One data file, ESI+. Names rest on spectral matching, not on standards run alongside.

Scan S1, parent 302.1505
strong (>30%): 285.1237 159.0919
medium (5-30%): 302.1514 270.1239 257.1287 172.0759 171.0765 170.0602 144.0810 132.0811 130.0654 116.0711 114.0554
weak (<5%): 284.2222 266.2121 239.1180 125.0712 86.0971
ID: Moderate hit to trp-pro, NC(Cc1c[nH]c2ccccc12)C(=O)N1CCCC1C(=O)O; C16H19N3O3 as [M+H]+. The formula is firmer than the structure. Observed at 215 s.
Peaks: 132.0811: C9H10N+ | 144.0810: C10H10N+ | 159.0919: C10H11N2+ | 170.0602: C11H8NO+ | 257.1287: C15H17N2O2+ | 285.1237: C16H17N2O3+ | 302.1514: C16H20N3O3+ (precursor)

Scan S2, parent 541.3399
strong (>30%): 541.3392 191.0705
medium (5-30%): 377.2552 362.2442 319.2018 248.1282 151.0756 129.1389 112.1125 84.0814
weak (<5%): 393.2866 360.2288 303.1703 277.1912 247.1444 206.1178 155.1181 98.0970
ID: Likely formula C30H44N4O5 ([M+H]+, ion C30H45N4O5+). Observed at 217 s.
Peaks: 84.0814: C5H10N+ | 98.0970: C6H12N+ | 112.1125: C7H14N+ | 129.1389: C7H17N2+ | 151.0756: C9H11O2+ | 155.1181: C8H15N2O+ | 191.0705: C11H11O3+ | 206.1178: C12H16NO2+ | 247.1444: C14H19N2O2+ | 248.1282: C14H18NO3+ | 277.1912: C16H25N2O2+ | 303.1703: C17H23N2O3+ | 319.2018: C18H27N2O3+ | 360.2288: C20H30N3O3+ | 362.2442: C20H32N3O3+ | 377.2552: C20H33N4O3+ | 393.2866: C21H37N4O3+ | 541.3392: C30H45N4O5+ (precursor)

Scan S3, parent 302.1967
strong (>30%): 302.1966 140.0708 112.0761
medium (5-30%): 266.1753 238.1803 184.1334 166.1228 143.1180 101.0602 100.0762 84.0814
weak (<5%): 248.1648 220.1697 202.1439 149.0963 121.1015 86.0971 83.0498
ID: Likely formula C15H27NO5 ([M+H]+, ion C15H28NO5+). Observed at 218 s.
Peaks: 83.0498: C5H7O+ | 84.0814: C5H10N+ | 86.0971: C5H12N+ | 100.0762: C5H10NO+ | 101.0602: C5H9O2+ | 112.0761: C6H10NO+ | 121.1015: C9H13+ | 140.0708: C7H10NO2+ | 149.0963: C10H13O+ | 166.1228: C10H16NO+ | 184.1334: C10H18NO2+ | 202.1439: C10H20NO3+ | 220.1697: C14H22NO+ | 238.1803: C14H24NO2+ | 248.1648: C15H22NO2+ | 266.1753: C15H24NO3+ | 302.1966: C15H28NO5+ (precursor)

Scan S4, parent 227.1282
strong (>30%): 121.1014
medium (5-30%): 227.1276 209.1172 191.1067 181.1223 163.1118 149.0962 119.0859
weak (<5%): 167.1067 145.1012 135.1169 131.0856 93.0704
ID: Composition C12H19O4+; not identified further. Observed at 223 s.
Peaks: 119.0859: C9H11+ | 121.1014: C9H13+ | 135.1169: C10H15+ | 145.1012: C11H13+ | 149.0962: C10H13O+ | 163.1118: C11H15O+ | 181.1223: C11H17O2+ | 191.1067: C12H15O2+ | 209.1172: C12H17O3+ | 227.1276: C12H19O4+ (precursor)

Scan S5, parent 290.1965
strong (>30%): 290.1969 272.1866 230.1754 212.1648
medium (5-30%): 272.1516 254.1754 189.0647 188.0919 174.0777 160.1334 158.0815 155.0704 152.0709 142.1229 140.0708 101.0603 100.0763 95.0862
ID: Likely formula C14H27NO5 ([M+H]+, ion C14H28NO5+). Observed at 226 s.
Peaks: 95.0862: C7H11+ | 100.0763: C5H10NO+ | 101.0603: C5H9O2+ | 140.0708: C7H10NO2+ | 142.1229: C8H16NO+ | 152.0709: C8H10NO2+ | 155.0704: C8H11O3+ | 158.0815: C7H12NO3+ | 160.1334: C8H18NO2+ | 188.0919: C8H14NO4+ | 212.1648: C12H22NO2+ | 230.1754: C12H24NO3+ | 254.1754: C14H24NO3+ | 272.1866: C14H26NO4+ | 290.1969: C14H28NO5+ (precursor)

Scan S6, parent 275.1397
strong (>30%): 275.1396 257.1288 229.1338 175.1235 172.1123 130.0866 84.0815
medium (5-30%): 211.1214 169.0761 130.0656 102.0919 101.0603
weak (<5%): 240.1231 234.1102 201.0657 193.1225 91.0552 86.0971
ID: Likely formula C15H18N2O3 ([M+H]+, ion C15H19N2O3+). Observed at 227 s.
Peaks: 84.0815: C5H10N+ | 101.0603: C5H9O2+ | 102.0919: C5H12NO+ | 130.0656: C9H8N+ | 130.0866: C6H12NO2+ | 169.0761: C11H9N2+ | 172.1123: C12H14N+ | 175.1235: C11H15N2+ | 193.1225: C12H17O2+ | 201.0657: C11H9N2O2+ | 211.1214: C11H17NO3+• | 229.1338: C14H17N2O+ | 257.1288: C15H17N2O2+ | 275.1396: C15H19N2O3+ (precursor)
Ranked candidates for C15H18N2O3 [M+H]+: 12% CC(C)C(NCC(=O)c1c[nH]c2ccccc12)C(=O)O (in silico) | 88% none of these

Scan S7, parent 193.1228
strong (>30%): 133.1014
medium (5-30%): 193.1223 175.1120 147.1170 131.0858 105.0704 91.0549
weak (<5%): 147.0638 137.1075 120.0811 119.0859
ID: Composition C12H17O2+; not identified further. Observed at 230 s.
Peaks: 91.0549: C7H7+ | 105.0704: C8H9+ | 131.0858: C10H11+ | 133.1014: C10H13+ | 147.1170: C11H15+ | 175.1120: C12H15O+ | 193.1223: C12H17O2+ (precursor)
Ranked candidates for C12H16O2 [M+H]+: 21% CC(=O)OC1CC2CC1C1CC=CC21 | 6% C=C(C)C1C=CC2(C)OC(=O)CC2C1 | 73% none of these

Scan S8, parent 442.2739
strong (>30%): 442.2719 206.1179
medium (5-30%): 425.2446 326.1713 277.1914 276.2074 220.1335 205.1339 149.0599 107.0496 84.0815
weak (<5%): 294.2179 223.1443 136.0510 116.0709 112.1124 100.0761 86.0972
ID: Level 4: C22H40N3O4S+. Observed at 232 s.
Peaks: 84.0815: C5H10N+ | 86.0972: C5H12N+ | 107.0496: C7H7O+ | 149.0599: C9H9O2+ | 205.1339: C12H17N2O+ | 206.1179: C12H16NO2+ | 220.1335: C13H18NO2+ | 276.2074: C16H26N3O+ | 277.1914: C16H25N2O2+ | 294.2179: C16H28N3O2+ | 442.2719: C22H40N3O4S+ (precursor)

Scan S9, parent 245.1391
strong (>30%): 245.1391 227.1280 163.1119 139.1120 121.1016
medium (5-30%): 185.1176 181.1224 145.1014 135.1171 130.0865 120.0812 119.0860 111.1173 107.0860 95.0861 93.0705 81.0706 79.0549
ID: Ion C12H21O5+; neutral C12H20O5, RDBE 3; structure open. Observed at 238 s.
Peaks: 79.0549: C6H7+ | 81.0706: C6H9+ | 93.0705: C7H9+ | 95.0861: C7H11+ | 107.0860: C8H11+ | 111.1173: C8H15+ | 119.0860: C9H11+ | 121.1016: C9H13+ | 135.1171: C10H15+ | 139.1120: C9H15O+ | 145.1014: C11H13+ | 163.1119: C11H15O+ | 181.1224: C11H17O2+ | 185.1176: C10H17O3+ | 227.1280: C12H19O4+ | 245.1391: C12H21O5+ (precursor)

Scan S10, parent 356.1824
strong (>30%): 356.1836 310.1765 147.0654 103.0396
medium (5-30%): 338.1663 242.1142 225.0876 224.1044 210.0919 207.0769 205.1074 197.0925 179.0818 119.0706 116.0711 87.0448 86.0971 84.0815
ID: Best ion formula, uncertain: C16H26N3O6+. Observed at 245 s.
Peaks: 84.0815: C5H10N+ | 86.0971: C5H12N+ | 87.0448: C4H7O2+ | 103.0396: C4H7O3+ | 116.0711: C5H10NO2+ | 119.0706: C5H11O3+ | 147.0654: C6H11O4+ | 179.0818: C9H11N2O2+ | 197.0925: C9H13N2O3+ | 205.1074: C9H17O5+ | 207.0769: C10H11N2O3+ | 210.0919: C14H12NO+ | 224.1044: C10H14N3O3+ | 225.0876: C10H13N2O4+ | 242.1142: C10H16N3O4+ | 310.1765: C15H24N3O4+ | 356.1836: C16H26N3O6+ (precursor)

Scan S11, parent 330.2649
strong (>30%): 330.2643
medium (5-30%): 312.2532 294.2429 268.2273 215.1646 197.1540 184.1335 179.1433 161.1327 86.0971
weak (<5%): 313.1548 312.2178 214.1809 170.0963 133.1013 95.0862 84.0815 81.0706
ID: Likely formula C18H35NO4 ([M+H]+, ion C18H36NO4+). Observed at 247 s.
Peaks: 81.0706: C6H9+ | 84.0815: C5H10N+ | 86.0971: C5H12N+ | 95.0862: C7H11+ | 133.1013: C10H13+ | 161.1327: C12H17+ | 179.1433: C12H19O+ | 184.1335: C10H18NO2+ | 197.1540: C12H21O2+ | 214.1809: C12H24NO2+ | 215.1646: C12H23O3+ | 268.2273: C16H30NO2+ | 294.2429: C18H32NO2+ | 312.2532: C18H34NO3+ | 330.2643: C18H36NO4+ (precursor)

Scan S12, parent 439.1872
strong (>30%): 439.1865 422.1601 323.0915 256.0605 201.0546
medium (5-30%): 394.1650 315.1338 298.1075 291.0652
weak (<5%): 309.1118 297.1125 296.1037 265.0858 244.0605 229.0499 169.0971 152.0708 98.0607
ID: Best ion formula, uncertain: C24H27N2O6+. Observed at 249 s.
Peaks: 201.0546: C12H9O3+ | 256.0605: C14H10NO4+ | 291.0652: C18H11O4+ | 298.1075: C17H16NO4+ | 315.1338: C17H19N2O4+ | 323.0915: C19H15O5+ | 394.1650: C23H24NO5+ | 422.1601: C24H24NO6+ | 439.1865: C24H27N2O6+ (precursor)

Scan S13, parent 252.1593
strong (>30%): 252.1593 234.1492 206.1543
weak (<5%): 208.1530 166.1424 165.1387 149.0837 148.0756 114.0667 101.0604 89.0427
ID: Likely formula C14H21NO3 ([M+H]+, ion C14H22NO3+). Observed at 256 s.
Peaks: 206.1543: C13H20NO+ | 234.1492: C14H20NO2+ | 252.1593: C14H22NO3+ (precursor)
Ranked candidates for C14H21NO3 [M+H]+: 10% CC(C)CC(NCCc1ccc(O)cc1)C(=O)O | 6% 8-(5-hydroxy-6-methyl-2-pyridinyl)octanoic acid, Cc1nc(CCCCCCCC(=O)O)ccc1O | 5% 2-[(2-hydroxy-2-phenylethyl)amino]-4-methylpentanoic acid, CC(C)CC(NCC(O)c1ccccc1)C(=O)O | 79% none of these

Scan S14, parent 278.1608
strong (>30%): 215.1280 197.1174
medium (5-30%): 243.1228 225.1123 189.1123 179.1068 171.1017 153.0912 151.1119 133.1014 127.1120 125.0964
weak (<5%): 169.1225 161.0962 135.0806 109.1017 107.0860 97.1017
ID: Likely formula C12H20O6 ([M+NH4]+, ion C12H24NO6+). Observed at 258 s.
Peaks: 97.1017: C7H13+ | 107.0860: C8H11+ | 125.0964: C8H13O+ | 127.1120: C8H15O+ | 133.1014: C10H13+ | 151.1119: C10H15O+ | 153.0912: C9H13O2+ | 169.1225: C10H17O2+ | 171.1017: C9H15O3+ | 179.1068: C11H15O2+ | 189.1123: C9H17O4+ | 197.1174: C11H17O3+ | 215.1280: C11H19O4+ | 225.1123: C12H17O4+ | 243.1228: C12H19O5+
Ranked candidates for C12H20O6 [M+NH4]+: 14% O=C(O)CCCCCCCC(=O)CC(O)C(=O)O (in silico) | 9% 8-[(2S,4S)-2,4-dihydroxy-3-oxooxolan-2-yl]octanoic acid, O=C(O)CCCCCCCC1(O)OCC(O)C1=O | 77% none of these

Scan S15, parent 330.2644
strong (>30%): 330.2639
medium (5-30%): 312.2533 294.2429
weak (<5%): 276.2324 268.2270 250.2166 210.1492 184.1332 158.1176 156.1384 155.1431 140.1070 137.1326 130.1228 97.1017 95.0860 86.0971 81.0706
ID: Likely formula C18H35NO4 ([M+H]+, ion C18H36NO4+). Observed at 259 s.
Peaks: 81.0706: C6H9+ | 86.0971: C5H12N+ | 95.0860: C7H11+ | 97.1017: C7H13+ | 130.1228: C7H16NO+ | 137.1326: C10H17+ | 140.1070: C8H14NO+ | 155.1431: C10H19O+ | 158.1176: C8H16NO2+ | 268.2270: C16H30NO2+ | 276.2324: C18H30NO+ | 294.2429: C18H32NO2+ | 312.2533: C18H34NO3+ | 330.2639: C18H36NO4+ (precursor)

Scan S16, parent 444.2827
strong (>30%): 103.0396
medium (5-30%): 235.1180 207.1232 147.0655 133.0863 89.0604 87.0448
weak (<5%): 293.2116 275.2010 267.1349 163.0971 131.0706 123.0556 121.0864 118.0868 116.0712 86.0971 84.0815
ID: Likely formula C19H38O10 ([M+NH4]+, ion C19H42NO10+). Likely class: Carboxylic acids and derivatives. Observed at 273 s.
Peaks: 87.0448: C4H7O2+ | 89.0604: C4H9O2+ | 103.0396: C4H7O3+ | 121.0864: C5H13O3+ | 131.0706: C6H11O3+ | 133.0863: C6H13O3+ | 147.0655: C6H11O4+ | 207.1232: C9H19O5+ | 235.1180: C10H19O6+ | 293.2116: C18H29O3+
Ranked candidates for C19H38O10 [M+NH4]+: 4% CC(C)(C)OC(=O)COCCOCCOCCOCCOCCOCCOCO (in silico) | 4% CC(C)OCCOCCOCCOCCOCCOCCOCCOCC(=O)O | 3% CCOC(=O)COCCOCCOCCOCCOCCOCCOCCOC | 89% none of these

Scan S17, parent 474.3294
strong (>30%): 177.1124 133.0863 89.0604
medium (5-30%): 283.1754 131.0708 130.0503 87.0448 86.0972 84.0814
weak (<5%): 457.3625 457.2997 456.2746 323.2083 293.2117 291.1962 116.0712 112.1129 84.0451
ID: Likely formula C21H44O10 ([M+NH4]+, ion C21H48NO10+). Likely class: Organooxygen compounds. Observed at 276 s.
Peaks: 87.0448: C4H7O2+ | 89.0604: C4H9O2+ | 131.0708: C6H11O3+ | 133.0863: C6H13O3+ | 177.1124: C8H17O4+ | 283.1754: C12H27O7+
Ranked candidates for C21H44O10 [M+NH4]+: 10% CCCOCCOCCOCCOCCOCCOCCOCCOCCOCCO | 8% CC(O)COC(C)COC(C)COCCOCCOCCOCCOCCOCCO (in silico) | 7% CC(CO)OCC(C)OCC(C)OCCOCCOCCOCCOCCOCCO (in silico) | 3% CC(C)OCCOCCOCCOCCOCCOCCOCCOCCOCCO | 72% none of these

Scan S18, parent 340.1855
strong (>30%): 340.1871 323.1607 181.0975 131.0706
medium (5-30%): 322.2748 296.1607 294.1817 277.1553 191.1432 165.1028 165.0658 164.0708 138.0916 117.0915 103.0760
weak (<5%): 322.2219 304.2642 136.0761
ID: Likely formula C16H25N3O5 ([M+H]+, ion C16H26N3O5+). Observed at 282 s.
Peaks: 103.0760: C5H11O2+ | 117.0915: C6H13O2+ | 131.0706: C6H11O3+ | 136.0761: C8H10NO+ | 138.0916: C8H12NO+ | 164.0708: C9H10NO2+ | 165.0658: C8H9N2O2+ | 165.1028: C9H13N2O+ | 181.0975: C9H13N2O2+ | 191.1432: C13H19O+ | 277.1553: C15H21N2O3+ | 294.1817: C15H24N3O3+ | 296.1607: C14H22N3O4+ | 323.1607: C16H23N2O5+ | 340.1871: C16H26N3O5+ (precursor)

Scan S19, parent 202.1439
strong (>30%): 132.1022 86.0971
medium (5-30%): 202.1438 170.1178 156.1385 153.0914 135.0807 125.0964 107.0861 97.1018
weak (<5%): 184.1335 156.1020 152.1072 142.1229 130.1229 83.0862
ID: Composition C10H20NO3+; not identified further. Likely class: Carboxylic acids and derivatives. Possibly formed in the source. Observed at 283 s.
Peaks: 86.0971: C5H12N+ | 97.1018: C7H13+ | 107.0861: C8H11+ | 125.0964: C8H13O+ | 132.1022: C6H14NO2+ | 135.0807: C9H11O+ | 153.0914: C9H13O2+ | 156.1385: C9H18NO+ | 170.1178: C9H16NO2+ | 202.1438: C10H20NO3+ (precursor)

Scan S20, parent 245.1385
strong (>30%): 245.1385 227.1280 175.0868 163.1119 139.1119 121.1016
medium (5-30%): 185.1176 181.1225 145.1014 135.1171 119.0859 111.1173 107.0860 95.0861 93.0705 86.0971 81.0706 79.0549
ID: Likely formula C12H20O5 ([M+H]+, ion C12H21O5+). Observed at 287 s.
Peaks: 79.0549: C6H7+ | 81.0706: C6H9+ | 93.0705: C7H9+ | 95.0861: C7H11+ | 107.0860: C8H11+ | 111.1173: C8H15+ | 119.0859: C9H11+ | 121.1016: C9H13+ | 135.1171: C10H15+ | 139.1119: C9H15O+ | 145.1014: C11H13+ | 163.1119: C11H15O+ | 181.1225: C11H17O2+ | 185.1176: C10H17O3+ | 227.1280: C12H19O4+ | 245.1385: C12H21O5+ (precursor)
Ranked candidates for C12H20O5 [M+H]+: 5% Pandangolide 1a, CC1CCCCCC(O)C(=O)C(O)CC(=O)O1 | 5% 6-[5-(carboxymethyl)oxolan-2-yl]hexanoic acid, O=C(O)CCCCCC1CCC(CC(=O)O)O1 | 3% O=C(O)CCCCCCCC1OC(=O)CC1O | 87% none of these

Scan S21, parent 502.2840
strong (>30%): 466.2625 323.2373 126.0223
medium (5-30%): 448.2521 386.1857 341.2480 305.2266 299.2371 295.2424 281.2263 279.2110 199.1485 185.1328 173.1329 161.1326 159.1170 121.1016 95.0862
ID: Likely formula C25H43NO7S ([M+H]+, ion C25H44NO7S+). Likely class: Steroids and steroid derivatives. Observed at 288 s.
Peaks: 95.0862: C7H11+ | 121.1016: C9H13+ | 126.0223: C2H8NO3S+ | 159.1170: C12H15+ | 161.1326: C12H17+ | 173.1329: C13H17+ | 185.1328: C14H17+ | 199.1485: C15H19+ | 295.2424: C22H31+ | 299.2371: C21H31O+ | 305.2266: C23H29+ | 323.2373: C23H31O+ | 341.2480: C23H33O2+ | 448.2521: C25H38NO4S+ | 466.2625: C25H40NO5S+
Ranked candidates for C25H43NO7S [M+H]+: 13% CC(CC(=O)NCCS(=O)(=O)O)C1CCC2C3C(O)C(O)C4CC(O)CCC4(C)C3CCC12C (in silico) | 6% CC(CC(=O)NCCS(=O)(=O)O)C1CCC2C3C(O)CC4CC(O)CCC4(C)C3CC(O)C12C | 3% CC12CCC(O)CC1CC(O)C1C2CCC2(C)C(C(CO)CC(=O)NCCS(=O)(=O)O)CCC12 (in silico) | 78% none of these

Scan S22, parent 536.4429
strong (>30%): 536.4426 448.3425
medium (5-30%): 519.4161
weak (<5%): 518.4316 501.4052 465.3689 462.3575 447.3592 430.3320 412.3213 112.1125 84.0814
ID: Composition C31H58N3O4+; not identified further. Likely class: Steroids and steroid derivatives. Observed at 289 s.
Peaks: 112.1125: C7H14N+ | 448.3425: C27H46NO4+ | 462.3575: C28H48NO4+ | 465.3689: C27H49N2O4+ | 519.4161: C31H55N2O4+ | 536.4426: C31H58N3O4+ (precursor)

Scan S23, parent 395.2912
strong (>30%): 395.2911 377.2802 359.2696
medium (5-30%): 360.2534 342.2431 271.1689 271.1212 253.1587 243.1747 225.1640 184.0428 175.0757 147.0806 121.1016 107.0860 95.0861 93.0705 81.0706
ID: Likely formula C22H38N2O4 ([M+H]+, ion C22H39N2O4+). Observed at 289 s.
Peaks: 81.0706: C6H9+ | 93.0705: C7H9+ | 95.0861: C7H11+ | 107.0860: C8H11+ | 121.1016: C9H13+ | 147.0806: C10H11O+ | 175.0757: C11H11O2+ | 342.2431: C22H32NO2+ | 359.2696: C22H35N2O2+ | 360.2534: C22H34NO3+ | 377.2802: C22H37N2O3+ | 395.2911: C22H39N2O4+ (precursor)

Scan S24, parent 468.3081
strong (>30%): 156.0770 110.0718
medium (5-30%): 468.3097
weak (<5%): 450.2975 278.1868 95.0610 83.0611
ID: Likely formula C24H41N3O6 ([M+H]+, ion C24H42N3O6+). Likely class: Carboxylic acids and derivatives. Observed at 291 s.
Peaks: 95.0610: C5H7N2+ | 110.0718: C5H8N3+ | 156.0770: C6H10N3O2+ | 450.2975: C24H40N3O5+ | 468.3097: C24H42N3O6+ (precursor)

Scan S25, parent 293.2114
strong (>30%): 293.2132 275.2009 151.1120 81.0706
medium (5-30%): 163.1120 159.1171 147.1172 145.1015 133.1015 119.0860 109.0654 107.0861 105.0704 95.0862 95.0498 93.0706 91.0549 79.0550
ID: Precursor ion composition C18H29O3+; no structure assigned. Observed at 296 s.
Peaks: 79.0550: C6H7+ | 81.0706: C6H9+ | 91.0549: C7H7+ | 93.0706: C7H9+ | 95.0498: C6H7O+ | 95.0862: C7H11+ | 105.0704: C8H9+ | 107.0861: C8H11+ | 109.0654: C7H9O+ | 119.0860: C9H11+ | 133.1015: C10H13+ | 145.1015: C11H13+ | 147.1172: C11H15+ | 151.1120: C10H15O+ | 159.1171: C12H15+ | 163.1120: C11H15O+ | 275.2009: C18H27O2+ | 293.2132: C18H29O3+ (precursor)

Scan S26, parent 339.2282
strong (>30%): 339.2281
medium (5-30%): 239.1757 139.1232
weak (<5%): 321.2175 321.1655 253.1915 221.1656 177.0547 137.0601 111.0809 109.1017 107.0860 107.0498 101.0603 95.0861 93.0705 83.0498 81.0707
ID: Formula only (level 4): C18H30N2O4, [M+H]+. Observed at 296 s.
Peaks: 81.0707: C6H9+ | 83.0498: C5H7O+ | 93.0705: C7H9+ | 95.0861: C7H11+ | 101.0603: C5H9O2+ | 107.0498: C7H7O+ | 107.0860: C8H11+ | 109.1017: C8H13+ | 111.0809: C7H11O+ | 137.0601: C8H9O2+ | 139.1232: C8H15N2+ | 177.0547: C10H9O3+ | 221.1656: C13H21N2O+ | 239.1757: C13H23N2O2+ | 253.1915: C14H25N2O2+ | 321.2175: C18H29N2O3+ | 339.2281: C18H31N2O4+ (precursor)

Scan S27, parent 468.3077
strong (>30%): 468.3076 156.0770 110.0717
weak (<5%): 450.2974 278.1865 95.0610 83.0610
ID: Likely formula C24H41N3O6 ([M+H]+, ion C24H42N3O6+). Likely class: Carboxylic acids and derivatives. Observed at 299 s.
Peaks: 95.0610: C5H7N2+ | 110.0717: C5H8N3+ | 156.0770: C6H10N3O2+ | 468.3076: C24H42N3O6+ (precursor)

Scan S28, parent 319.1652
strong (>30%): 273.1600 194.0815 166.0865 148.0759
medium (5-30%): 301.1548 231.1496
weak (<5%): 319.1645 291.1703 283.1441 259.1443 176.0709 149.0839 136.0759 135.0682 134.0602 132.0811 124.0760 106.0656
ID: Likely formula C17H22N2O4 ([M+H]+, ion C17H23N2O4+). Observed at 300 s.
Peaks: 124.0760: C7H10NO+ | 148.0759: C9H10NO+ | 166.0865: C9H12NO2+ | 176.0709: C10H10NO2+ | 194.0815: C10H12NO3+ | 231.1496: C14H19N2O+ | 273.1600: C16H21N2O2+ | 291.1703: C16H23N2O3+ | 301.1548: C17H21N2O3+ | 319.1645: C17H23N2O4+ (precursor)

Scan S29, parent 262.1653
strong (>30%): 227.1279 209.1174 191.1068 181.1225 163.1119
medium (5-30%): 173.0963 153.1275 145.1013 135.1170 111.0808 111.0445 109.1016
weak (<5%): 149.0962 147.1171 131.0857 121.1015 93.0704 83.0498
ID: Likely formula C12H20O5 ([M+NH4]+, ion C12H24NO5+). Observed at 301 s.
Peaks: 109.1016: C8H13+ | 111.0445: C6H7O2+ | 111.0808: C7H11O+ | 135.1170: C10H15+ | 145.1013: C11H13+ | 147.1171: C11H15+ | 153.1275: C10H17O+ | 163.1119: C11H15O+ | 173.0963: C12H13O+ | 181.1225: C11H17O2+ | 191.1068: C12H15O2+ | 209.1174: C12H17O3+ | 227.1279: C12H19O4+
Ranked candidates for C12H20O5 [M+NH4]+: 30% 4-Oxododecanedioic acid, O=C(O)CCCCCCCC(=O)CCC(=O)O | 4% 6-Oxododecanedioic acid, O=C(O)CCCCCC(=O)CCCCC(=O)O | 66% none of these

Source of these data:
Organism or sample type: Mus musculus
Acquired on: Q Exactive
Study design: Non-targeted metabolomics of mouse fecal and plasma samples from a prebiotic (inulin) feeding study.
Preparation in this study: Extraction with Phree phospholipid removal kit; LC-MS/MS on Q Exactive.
Material: feces
Extract: Phree phospholipid removal kit
Treatment: inulin prebiotic
Dataset: Plasma and Fecal Samples
Tags: metabolomics, plasma
